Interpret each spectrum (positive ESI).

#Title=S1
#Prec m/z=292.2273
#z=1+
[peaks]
93.070	7 C7H9+
137.060	6 C8H9O2+
154.159	9 C10H20N+
229.086	5
246.222	100 C17H28N+
247.225	9
257.081	23
274.217	8 C18H28NO+
275.091	7
292.227	11 C18H30NO2+ (precursor)
Annotation: Composition C18H30NO2+; not identified further. (p = 0.99). Retention time: 380 s.

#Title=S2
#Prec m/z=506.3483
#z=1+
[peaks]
58.065	9 C3H8N+
105.034	9 C7H5O+
144.102	7 C7H14NO2+
195.003	10
236.149	87 C10H22NO5+
238.123	16 C16H16NO+
331.199	15
466.256	19
488.338	18 C29H46NO5+
506.348	100 C29H48NO6+ (precursor)
Annotation: [M+H]+ of LDGTS 19:5, C29H47NO6 (rule-based lipid annotation). The chain is known only by its carbons and double bonds. Retention time: 382 s.

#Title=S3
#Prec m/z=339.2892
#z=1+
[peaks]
57.070	18 C4H9+
67.054	20 C5H7+
69.070	37 C5H9+
81.070	29 C6H9+
83.086	35 C6H11+
95.086	31 C7H11+
97.101	26 C7H13+
109.101	19 C8H13+
121.101	20 C9H13+
339.290	100 C21H39O3+ (precursor)
Annotation: Composition C21H39O3+; not identified further. Class: Glycerolipids. (p = 1.00). Retention time: 385 s.

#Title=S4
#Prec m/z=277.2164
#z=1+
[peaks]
67.054	22 C5H7+
81.070	29 C6H9+
93.070	38 C7H9+
95.086	24 C7H11+
107.086	36 C8H11+
121.101	30 C9H13+
135.117	26 C10H15+
163.148	44 C12H19+
217.195	28 C16H25+
277.216	100 C18H29O2+ (precursor)
Annotation: Composition C18H29O2+; not identified further. Possibly formed in the source. (p = 1.00). Retention time: 376 s.

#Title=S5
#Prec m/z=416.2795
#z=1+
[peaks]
119.086	100 C9H11+
120.089	24
156.102	30 C8H14NO2+
200.092	92 C9H14NO4+
326.211	13 C21H28NO2+
344.222	15 C21H30NO3+
380.259	13 C25H34NO2+
398.269	92 C25H36NO3+
399.272	16
416.281	16 C25H38NO4+ (precursor)
Annotation: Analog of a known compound (CCC(C)c1c(O)c(C(=O)C2C3C(C)CC(C)CC3C=CC2C2(C)OC2C)c(O)n1C); mass difference -14.0157, -CH2. Likely C25H37NO4, observed as [M+H]+. Probably one CH2 fewer (demethylated form or lower homolog); the site is not known. Treat the relationship as a lead only. Retention time: 378 s.

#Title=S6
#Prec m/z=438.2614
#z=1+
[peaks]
69.070	3 C5H9+
81.070	2 C6H9+
86.096	2 C5H12N+
95.086	2 C7H11+
161.107	2
222.074	13 C9H13NNaO4+
257.188	5 C16H26NaO+
303.120	4
420.250	8 C25H35NNaO3+
438.261	100 C25H37NNaO4+ (precursor)
Annotation: C25H37NNaO4+; most likely C25H37NO4 as [M+Na]+. No structure assigned. (p = 0.94). Retention time: 378 s.
Ranked candidates for C25H37NO4 [M+Na]+: CC=C(C)C1C=CC2CC(C)CC(C)C2C1C(O)=C1C(=O)NC(CC(C)(C)O)C1=O: 0.34 | CC1CC(C)C2C(C=CC(C3(C)OC3C)C2C(=O)C2=C(O)C(C(C)C)N(C)C2=O)C1: 0.12 | none of these: 0.54

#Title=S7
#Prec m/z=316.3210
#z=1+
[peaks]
57.070	7 C4H9+
70.065	3
71.086	6 C5H11+
85.101	4 C6H13+
88.076	10
102.091	1
106.086	26
225.164	1
243.174	2
316.321	100 C19H42NO2+ (precursor)
Annotation: Composition C19H42NO2+; not identified further. (p = 1.00). Retention time: 362 s.

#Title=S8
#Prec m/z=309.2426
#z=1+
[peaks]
67.054	62 C5H7+
81.070	100 C6H9+
93.070	100 C7H9+
95.086	71 C7H11+
107.086	62 C8H11+
119.086	63 C9H11+
121.101	63 C9H13+
133.101	72 C10H13+
147.117	62 C11H15+
217.195	84
Annotation: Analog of FA 20:3; mass difference +1.9793, +O -CH2. So [M+H]+ of C19H32O3. The formula is firmer than the structure. Retention time: 366 s.

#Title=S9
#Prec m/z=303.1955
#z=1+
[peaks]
105.070	33 C8H9+
113.060	36 C6H9O2+
119.086	24 C9H11+
161.133	100 C12H17+
187.112	19 C13H15O+
215.180	22 C16H23+
243.174	55 C17H23O+
261.185	22 C17H25O2+
285.185	18 C19H25O2+
303.195	69 C19H27O3+ (precursor)
Annotation: Composition C19H27O3+; not identified further. (p = 1.00). Retention time: 365 s.

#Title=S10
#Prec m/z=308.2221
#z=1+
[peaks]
81.070	21 C6H9+
86.060	87 C4H8NO+
95.086	21 C7H11+
107.086	15 C8H11+
112.076	16
121.101	22 C9H13+
163.148	36 C12H19+
205.159	38 C14H21O+
290.212	100 C18H28NO2+
308.222	80 C18H30NO3+ (precursor)
Annotation: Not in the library, but it fragments like FA 14:2;O amide of homoserine lactone offset by -15.9949 = -O. Formula C18H29NO3, [M+H]+. The scaffold is a hypothesis. Retention time: 379 s.

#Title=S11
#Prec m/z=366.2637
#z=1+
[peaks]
81.070	61 C6H9+
95.086	77 C7H11+
107.086	48 C8H11+
109.101	53 C8H13+
119.086	49 C9H11+
161.133	100 C12H17+
163.148	53 C12H19+
261.186	56 C17H25O2+
303.196	49 C19H27O3+
325.141	77
Annotation: Composition C21H36NO4+; not identified further. (p = 0.93). Retention time: 367 s.

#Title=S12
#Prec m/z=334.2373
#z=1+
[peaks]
100.039	29 C4H6NO2+
147.117	32 C11H15+
161.132	25 C12H17+
243.174	82 C17H23O+
261.185	25 C17H25O2+
270.042	33
288.053	32
293.058	51
316.227	100 C20H30NO2+
334.238	28 C20H32NO3+ (precursor)
Annotation: Composition C20H32NO3+; not identified further. (p = 0.99). Retention time: 368 s.

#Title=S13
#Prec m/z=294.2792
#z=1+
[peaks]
67.054	14 C5H7+
69.070	18 C5H9+
81.070	22 C6H9+
83.086	14 C6H11+
86.060	71 C4H8NO+
93.070	11 C7H9+
95.086	24 C7H11+
97.101	10 C7H13+
109.101	13 C8H13+
294.279	100 C19H36NO+ (precursor)
Annotation: Composition C19H36NO+; not identified further. (p = 0.99). Retention time: 367 s.

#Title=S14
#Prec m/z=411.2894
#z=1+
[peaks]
67.054	11 C5H7+
85.065	56 C5H9O+
113.060	37 C6H9O2+
251.179	14 C19H23+
269.190	100 C19H25O+
270.193	12
297.221	12 C21H29O+
299.237	10 C21H31O+
393.279	16 C27H37O2+
411.289	32 C27H39O3+ (precursor)
Annotation: Composition C27H39O3+; not identified further. Class: Steroids and steroid derivatives. (p = 1.00). Retention time: 370 s.

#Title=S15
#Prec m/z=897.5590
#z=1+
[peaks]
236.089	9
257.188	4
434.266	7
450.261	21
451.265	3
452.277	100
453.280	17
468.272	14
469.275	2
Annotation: No annotation. Retention time: 386 s.

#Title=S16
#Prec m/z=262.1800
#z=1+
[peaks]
81.070	6 C6H9+
91.054	5 C7H7+
95.086	4 C7H11+
105.070	8 C8H9+
119.086	4 C9H11+
124.039	8 C6H6NO2+
138.055	3 C7H8NO2+
147.117	4 C11H15+
161.132	12 C12H17+
262.180	100 C16H24NO2+ (precursor)
Annotation: Composition C16H24NO2+; not identified further. (p = 0.99). Retention time: 383 s.

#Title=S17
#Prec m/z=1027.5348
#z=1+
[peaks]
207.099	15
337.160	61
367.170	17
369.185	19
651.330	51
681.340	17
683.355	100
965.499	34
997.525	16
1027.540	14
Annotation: Unknown. Retention time: 377 s.

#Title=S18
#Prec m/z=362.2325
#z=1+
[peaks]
72.081	33 C4H10N+
86.060	45 C4H8NO+
114.091	35 C6H12NO+
187.148	43 C14H19+
243.174	48 C17H23O+
259.206	32 C18H27O+
260.201	32 C17H26NO+
285.186	36 C19H25O2+
318.243	100 C20H32NO2+
344.222	78 C21H30NO3+
Annotation: C21H32NO4+; most likely C21H31NO4 as [M+H]+. No structure assigned. (p = 0.86). Retention time: 371 s.

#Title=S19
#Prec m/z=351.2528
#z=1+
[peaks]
71.086	45 C5H11+
81.070	31 C6H9+
93.070	34 C7H9+
99.080	37 C6H11O+
107.086	23 C8H11+
121.101	24 C9H13+
135.117	32 C10H15+
179.143	100 C12H19O+
277.216	33 C18H29O2+
351.254	37 C21H35O4+ (precursor)
Annotation: Composition C21H35O4+; not identified further. (p = 1.00). Retention time: 370 s.

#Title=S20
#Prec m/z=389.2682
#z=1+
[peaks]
67.054	39 C5H7+
81.070	73 C6H9+
95.049	34 C6H7O+
95.086	95 C7H11+
109.101	45 C8H13+
121.101	32 C9H13+
139.039	100 C7H7O3+
214.107	44
371.258	47 C24H35O3+
389.269	51 C24H37O4+ (precursor)
Annotation: Composition C24H37O4+; not identified further. (p = 0.98). Retention time: 386 s.

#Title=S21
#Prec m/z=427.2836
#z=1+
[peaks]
81.070	17 C6H9+
95.086	28 C7H11+
107.086	18 C8H11+
109.101	21 C8H13+
135.117	19 C10H15+
185.133	16 C14H17+
213.128	31
349.253	90 C25H33O+
367.263	100 C25H35O2+
368.266	18
Annotation: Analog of 1-Naphthalenepentanoic acid, decahydro-5-(methoxycarbonyl)-beta,5,8a-trimethyl-2-methylene- (C=C1CCC2C(C)(C(=O)OC)CCCC2(C)C1CCC(C)CC(=O)O); mass difference +76.0313, +C6H4. So [M+H]+ of C27H38O4. The formula is firmer than the structure. Retention time: 372 s.

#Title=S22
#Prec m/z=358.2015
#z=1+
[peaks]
135.081	15 C9H11O+
149.060	5 C9H9O2+
161.096	18 C11H13O+
177.088	31
191.107	100 C12H15O2+
192.110	9
207.099	16
214.107	4
272.080	4
358.201	7 C21H28NO4+ (precursor)
Annotation: [M+NH4]+ of C21H24O4: Bisphenol A diglycidyl ether, CC(C)(c1ccc(OCC2CO2)cc1)c1ccc(OCC2CO2)cc1, or an isomer much like it. (p = 0.92). Retention time: 374 s.
Ranked candidates for C21H24O4 [M+NH4]+: Bisphenol A diglycidyl ether, CC(C)(c1ccc(OCC2CO2)cc1)c1ccc(OCC2CO2)cc1: 0.48 | CC(C)(c1ccc(O)c(CC2CO2)c1)c1ccc(O)c(CC2CO2)c1: 0.07 | CC(C)(c1ccc(OCC2CO2)cc1)c1ccc(OC2COC2)cc1: 0.03 | none of these: 0.42

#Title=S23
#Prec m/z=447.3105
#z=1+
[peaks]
85.065	54 C5H9O+
113.060	55 C6H9O2+
251.179	15
269.190	100 C19H25O+
287.201	16 C19H27O2+
299.237	18 C21H31O+
393.279	16 C27H37O2+
411.289	29 C27H39O3+
429.300	66 C27H41O4+
447.310	61 C27H43O5+ (precursor)
Annotation: Composition C27H43O5+; not identified further. (p = 1.00). Retention time: 369 s.

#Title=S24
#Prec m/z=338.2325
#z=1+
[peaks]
81.070	29 C6H9+
95.086	30 C7H11+
105.070	28 C8H9+
109.101	22 C8H13+
161.133	100 C12H17+
189.128	30 C13H17O+
243.174	33 C17H23O+
261.185	59 C17H25O2+
303.195	51 C19H27O3+
321.206	26 C19H29O4+
Annotation: C19H32NO4+; most likely C19H28O4 as [M+NH4]+. No structure assigned. (p = 0.99). Retention time: 364 s.

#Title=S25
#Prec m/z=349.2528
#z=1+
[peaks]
81.070	3 C6H9+
95.086	5 C7H11+
107.086	3 C8H11+
109.101	3 C8H13+
135.117	3 C10H15+
185.132	9 C14H17+
213.127	16 C15H17O+
255.174	3 C18H23O+
321.257	15 C24H33+
349.252	100 C25H33O+ (precursor)
Annotation: Composition C25H33O+; not identified further. Possibly formed in the source. (p = 0.93). Retention time: 375 s.

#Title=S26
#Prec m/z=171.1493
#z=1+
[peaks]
69.034	8 C4H5O+
72.044	31 C3H6NO+
83.086	11 C6H11+
84.044	10 C4H6NO+
89.071	61 C3H9N2O+
100.112	8 C6H14N+
109.101	7 C8H13+
130.050	15
148.977	8
171.149	100 C9H19N2O+ (precursor)
Annotation: C9H19N2O+; most likely C9H18N2O as [M+H]+. No structure assigned. (p = 0.92). Retention time: 360 s.
Ranked candidates for C9H18N2O [M+H]+: 3-Cyclohexyl-1,1-dimethylurea, CN(C)C(=O)NC1CCCCC1: 0.14 | none of these: 0.86

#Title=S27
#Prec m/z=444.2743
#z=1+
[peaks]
109.101	16 C8H13+
170.118	50 C9H16NO2+
213.164	48 C16H21+
214.107	100 C10H16NO4+
231.174	30 C16H23O+
306.170	22 C17H24NO4+
408.253	25 C26H34NO3+
409.273	17
426.262	20
427.282	15
Annotation: Composition C26H38NO5+; not identified further. (p = 1.00). Retention time: 371 s.

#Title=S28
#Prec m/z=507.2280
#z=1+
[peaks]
91.054	3
105.034	46 C7H5O+ benzoyl
117.070	21 C9H9+
122.060	8 C7H8NO+
134.096	7 C9H12N+
224.107	18 C15H14NO+
238.123	100 C16H16NO+
239.126	8
252.102	3 C16H14NO2+
256.133	24 C16H18NO2+
Annotation: Putatively Asperphenamate (C32H30N2O4, [M+H]+): O=C(NC(COC(=O)C(Cc1ccccc1)NC(=O)c1ccccc1)Cc1ccccc1)c1ccccc1. Retention time: 385 s.

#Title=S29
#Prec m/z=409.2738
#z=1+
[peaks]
95.086	3
135.117	4
185.133	9 C14H17+
213.127	11 C15H17O+
255.174	4 C18H23O+
321.257	26 C24H33+
322.261	4
349.252	100 C25H33O+
350.256	18
409.273	16 C27H37O3+ (precursor)
Annotation: Composition C27H37O3+; not identified further. (p = 0.96). Retention time: 374 s.

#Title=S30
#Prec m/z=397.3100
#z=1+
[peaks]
69.070	18 C5H9+
95.049	24 C6H7O+
109.101	13 C8H13+
119.086	11 C9H11+
147.117	17 C11H15+
215.180	14 C16H23+
253.195	100 C19H25+
254.199	12
283.242	11 C21H31+
397.310	44 C27H41O2+ (precursor)
Annotation: Composition C27H41O2+; not identified further. (p = 1.00). Retention time: 367 s.

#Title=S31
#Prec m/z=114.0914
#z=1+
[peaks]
68.050	2 C4H6N+
69.034	11 C4H5O+
69.070	5 C5H9+
70.029	1 C3H4NO+
70.037	2
72.081	2 C4H10N+
79.054	4 C6H7+
96.081	4 C6H10N+
97.065	2 C6H9O+
114.091	100 C6H12NO+ (precursor)
Annotation: Composition C6H12NO+; not identified further. (p = 1.00). Retention time: 369 s.

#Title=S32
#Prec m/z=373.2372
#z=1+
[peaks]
91.054	7 C7H7+
93.070	37 C7H9+
105.070	10 C8H9+
119.086	13 C9H11+
121.065	100 C8H9O+
122.068	7
145.101	8 C11H13+
187.148	42 C14H19+
199.148	7 C15H19+
217.159	12 C15H21O+
Annotation: Composition C23H33O4+; not identified further. (p = 0.99). Retention time: 380 s.

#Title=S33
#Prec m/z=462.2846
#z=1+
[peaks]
119.086	38 C9H11+
170.118	52 C9H16NO2+
186.113	39 C9H16NO3+
213.164	49 C16H21+
214.108	100 C10H16NO4+
231.175	39 C16H23O+
306.170	34 C17H24NO4+
408.253	36 C26H34NO3+
426.264	36 C26H36NO4+
444.274	25 C26H38NO5+
Annotation: Composition C26H40NO6+; not identified further. (p = 1.00). Retention time: 377 s.

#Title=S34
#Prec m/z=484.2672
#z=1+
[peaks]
236.089	4 C10H15NNaO4+
253.157	1 C16H22NaO+
271.167	15 C16H24NaO2+
272.171	2
370.199	2 C20H29NNaO4+
396.214	3 C22H31NNaO4+
448.245	1
466.256	2 C26H37NNaO5+
467.274	1
484.267	100 C26H39NNaO6+ (precursor)
Annotation: C26H39NNaO6+; most likely C26H39NO6 as [M+Na]+. No structure assigned. (p = 0.92). Retention time: 368 s.

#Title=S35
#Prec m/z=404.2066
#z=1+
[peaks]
81.070	45 C6H9+
93.070	34 C7H9+
95.086	46 C7H11+
107.086	34 C8H11+
109.101	31 C8H13+
119.086	34 C9H11+
121.101	36 C9H13+
135.117	31 C10H15+
149.060	100 C9H9O2+
247.148	48 C19H19+
Annotation: Composition C22H30NO6+; not identified further. (p = 0.96). Retention time: 361 s.

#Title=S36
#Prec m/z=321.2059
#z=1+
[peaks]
105.070	30 C8H9+
119.086	29 C9H11+
161.133	100 C12H17+
163.148	37 C12H19+
185.133	54 C14H17+
189.128	31 C13H17O+
215.179	29 C16H23+
243.174	28 C17H23O+
261.185	47 C17H25O2+
303.195	67 C19H27O3+
Annotation: Composition C19H29O4+; not identified further. (p = 1.00). Retention time: 376 s.

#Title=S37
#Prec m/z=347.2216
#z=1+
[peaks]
109.101	26 C8H13+
161.133	19 C12H17+
163.148	29 C12H19+
173.096	23 C12H13O+
239.143	29
257.154	100 C17H21O2+
269.190	51 C19H25O+
287.201	35 C19H27O2+
311.201	25 C21H27O2+
329.211	67 C21H29O3+
Annotation: Composition C21H31O4+; not identified further. (p = 1.00). Retention time: 377 s.

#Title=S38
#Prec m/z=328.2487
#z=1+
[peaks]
55.018	28 C3H3O+
55.055	16 C4H7+
67.054	18 C5H7+
81.070	20 C6H9+
95.086	21 C7H11+
109.101	20 C8H13+
125.096	100 C8H13O+
275.201	22 C18H27O2+
282.280	34
293.212	30 C18H29O3+
Annotation: C18H34NO4+; most likely C18H30O4 as [M+NH4]+. No structure assigned. (p = 0.96). Retention time: 383 s.

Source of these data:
Sample origin: Alternaria
Instrument: Q Exactive
Run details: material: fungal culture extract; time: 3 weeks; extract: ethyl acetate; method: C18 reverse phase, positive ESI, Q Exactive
Dataset: Chemical and Genetic Fungal Diversity
Repository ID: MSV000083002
